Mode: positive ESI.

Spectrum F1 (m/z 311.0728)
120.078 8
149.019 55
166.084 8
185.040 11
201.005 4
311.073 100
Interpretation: C12H16NaO8+; most likely C12H16O8 as [M+Na]+. No structure assigned. Estimated probability 0.90. Retention time: 0.5 min.
Ranked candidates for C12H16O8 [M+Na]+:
Cc1occc(=O)c1OC1OC(CO)C(O)C(O)C1O: 35%
Glucosylisomaltol, CC(=O)c1occc1OC1OC(CO)C(O)C(O)C1O: 8%
4-(beta-d-glucopyranosyloxy)-6-methyl-2h-pyran-2-one, Cc1cc(OC2OC(CO)C(O)C(O)C2O)cc(=O)o1: 5%
not listed: 52%
Peak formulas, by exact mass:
149.019: C6H6NaO3+
185.040: C6H10NaO5+
311.073: precursor

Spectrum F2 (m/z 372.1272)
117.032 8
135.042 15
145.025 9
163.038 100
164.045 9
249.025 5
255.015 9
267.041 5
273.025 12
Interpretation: C16H22NO9+; most likely C16H18O9 as [M+NH4]+. No structure assigned. Estimated probability 0.99. Retention time: 2.2 min.
Ranked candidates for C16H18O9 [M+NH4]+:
Chlorogenic Acid, O=C(C=Cc1ccc(O)c(O)c1)OC1CC(O)(C(=O)O)CC(O)C1O: 10%
not listed: 90%
Peak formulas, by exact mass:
117.032: C8H5O+
135.042: C8H7O2+
163.038: C9H7O3+

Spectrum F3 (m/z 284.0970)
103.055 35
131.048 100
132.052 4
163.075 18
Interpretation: Ion formula C13H18NO4S+; adduct and structure open. Estimated probability 1.00. Retention time: 2.8 min.
Peak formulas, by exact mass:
103.055: C8H7+
131.048: C9H7O+
163.075: C10H11O2+

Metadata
Source given for the study: food metagenome
MS platform: maXis
Material: food
Method: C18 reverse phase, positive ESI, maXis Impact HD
Extract: ethanol-water
Study: GFOP - Food - Plate1-26;28
